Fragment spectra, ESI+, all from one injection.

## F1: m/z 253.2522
253.2525 24 precursor
235.2420 6 C17H31+ loss of H2O
169.1584 3
151.1479 2
141.1272 64 C9H17O+
137.1323 5 C10H17+
123.1167 38 C9H15+
111.1168 7 C8H15+
109.1010 32 C8H13+
97.1010 14 C7H13+
95.0854 35 C7H11+
85.0647 2
83.0855 16 C6H11+
81.0699 67 C6H9+
73.0651 8 C4H9O+
72.0891 3
71.0857 100 C5H11+
71.0494 2
69.0701 16 C5H9+
67.0544 33 C5H7+
57.0703 97 C4H9+
55.0547 11 C4H7+
Assignment: Ion formula C17H33O+; adduct and structure open. Likely class: Fatty Acyls. (p = 1.00). Elutes at 7.1 min.

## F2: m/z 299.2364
299.2370 100 precursor
187.1477 6 C14H19+
162.2124 5
149.1326 8 C11H17+
107.0857 12 C8H11+
105.0697 8 C8H9+
93.0697 6 C7H9+
81.0700 23 C6H9+
75.0212 4
53.9509 4
Assignment: Ion formula C21H31O+; adduct and structure open. Likely class: Steroids and steroid derivatives. (p = 1.00). Elutes at 7.5 min.
Chance of each structure: C#CC1=CCC2C3CCC4CC(O)CCC4(C)C3CCC12C as [M+H]+, p=12%; C=CC1(O)CCC2C3CCC4=C=CCCC4(C)C3CCC21C as [M+H]+, p=7%; 5beta-pregnan-3,20-dione, CC(=O)C1CCC2C3CCC4CC(=O)CCC4(C)C3CCC12C as [M+H-H2O]+, p=4%; not listed, p=77%

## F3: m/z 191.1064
191.1064 100 precursor
176.0825 6 C11H12O2+•
173.0957 17 C12H13O+ loss of H2O
163.1118 15 C11H15O+ loss of CO
149.0238 4
148.0750 3
145.1012 4 C11H13+ loss of CH2O2
135.0802 30 C9H11O+ loss of C3H4O
121.0643 3 C8H9O+ loss of C4H6O
113.9762 3
91.0537 3 C7H7+
Assignment: Ion formula C12H15O2+; adduct and structure open. (p = 1.00). Elutes at 7.6 min.

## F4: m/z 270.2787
270.2789 100 precursor
261.9418 6
258.0555 5
237.8650 5
187.1471 5
158.1539 31 C9H20NO+
132.0802 5
91.0636 6
71.0858 29 C5H11+
68.9553 5
57.0704 23 C4H9+
Assignment: Ion C17H36NO+, likely [M+H]+ of C17H35NO; structure open. (p = 0.94). Elutes at 7.8 min.
Chance of each structure for C17H35NO [M+H]+: N,N-bis(2-ethylhexyl)formamide, CCCCC(CC)CN(C=O)CC(CC)CCCC, p=28%; N,N-dioctylformamide, CCCCCCCCN(C=O)CCCCCCCC, p=6%; N-octylnonanamide, CCCCCCCCNC(=O)CCCCCCCC, p=4%; not listed, p=62%

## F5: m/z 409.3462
409.3462 100 precursor
215.1795 30 C16H23+
203.1794 24 C15H23+
201.1633 70 C15H21+
191.1788 10 C14H23+
189.1635 18 C14H21+
187.1477 43 C14H19+
177.1635 49 C13H21+
175.1479 28 C13H19+
163.1482 22 C12H19+
161.1323 22 C12H17+
159.1164 11 C12H15+
149.1325 25 C11H17+
147.1169 28 C11H15+
145.1013 18 C11H13+
135.1169 10 C10H15+
121.1011 28 C9H13+
119.0855 28 C9H11+
109.1011 26 C8H13+
107.0855 26 C8H11+
105.0699 10 C8H9+
95.0855 34 C7H11+
Assignment: Ion formula C29H45O+; adduct and structure open. (p = 1.00). Elutes at 8.0 min.

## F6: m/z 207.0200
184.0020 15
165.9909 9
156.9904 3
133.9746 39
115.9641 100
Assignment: No annotation. Elutes at 10.0 min.

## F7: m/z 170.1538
170.1540 61 precursor
146.9618 3
133.0296 3
128.9517 5
128.1434 100 C8H18N+ loss of C2H2O
111.1170 20 C8H15+ loss of C2H5NO
110.8521 3
93.0578 12
92.0498 6
89.0712 17
72.0450 12 C3H6NO+ loss of C7H14
69.0702 46 C5H9+
62.9823 5
60.0450 16 C2H6NO+
50.9632 3
Assignment: Ion formula C10H20NO+; adduct and structure open. (p = 1.00). Elutes at 11.7 min.

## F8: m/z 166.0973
166.0972 52 precursor
149.0906 4
149.0820 6
149.0708 2
148.0868 34 C8H10N3+ loss of H2O
143.9667 2
142.9669 31
125.9641 3
125.0822 28
125.0711 12 C6H9N2O+ loss of C2H3N
124.0870 100 C6H10N3+ loss of C2H2O
123.0914 2
123.0794 2
115.9642 3
108.0636 2
107.0603 17 C6H7N2+ loss of C2H5NO
84.0640 2
83.9300 2
83.0605 29 C4H7N2+ loss of C4H5NO
66.0343 3
Assignment: Ion C8H12N3O+, likely [M+H]+ of C8H11N3O; structure open. (p = 0.97). Elutes at 11.8 min.

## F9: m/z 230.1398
230.1402 100 precursor
213.1134 8 C12H13N4+ loss of NH3
190.0977 1
189.1136 12 C10H13N4+ loss of C2H3N
172.0871 1 C10H10N3+ loss of C2H6N2
149.0823 2 C7H9N4+ loss of C5H7N
149.0709 2
148.0869 16 C8H10N3+ loss of C4H6N2
124.0870 8 C6H10N3+
107.0602 3 C6H7N2+
83.0604 1 C4H7N2+
82.0652 2 C5H8N+
58.0657 1
Assignment: Ion formula C12H16N5+; adduct and structure open. Likely class: Diazines. (p = 1.00). Elutes at 11.8 min.

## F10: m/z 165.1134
165.1137 75 precursor
149.0926 3
149.0821 3
148.0869 100 C8H10N3+ loss of NH3
147.0916 2
142.9669 15
125.0822 13 C5H9N4+ loss of C3H4
125.0712 4
124.0869 47 C6H10N3+ loss of C2H3N
123.0915 3
115.9642 4
108.0639 3
107.0603 84 C6H7N2+ loss of C2H6N2
83.0605 46 C4H7N2+ loss of C4H6N2
66.0341 6 C4H4N+ loss of C4H9N3
Assignment: Ion formula C8H13N4+; adduct and structure open. (p = 1.00). Elutes at 11.8 min.

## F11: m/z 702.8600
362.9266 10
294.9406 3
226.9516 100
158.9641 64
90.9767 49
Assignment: No annotation. Elutes at 11.8 min.

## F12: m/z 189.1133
189.1136 100 precursor
173.0815 2 C9H9N4+ loss of CH4
172.0873 8 C10H10N3+ loss of NH3
148.0867 16 C8H10N3+ loss of C2H3N
142.8184 1
107.0603 11 C6H7N2+ loss of C4H6N2
Assignment: Ion formula C10H13N4+; adduct and structure open. May be an in-source fragment. (p = 1.00). Elutes at 11.8 min.

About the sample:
Source: Rattus norvegicus
Mass spectrometer: Q Exactive
Material: cecum
Method: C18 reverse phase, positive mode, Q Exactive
Setting: site NY
Extract: 50% MeOH
Dataset: CMI - SEED - Cecum Metabolomics
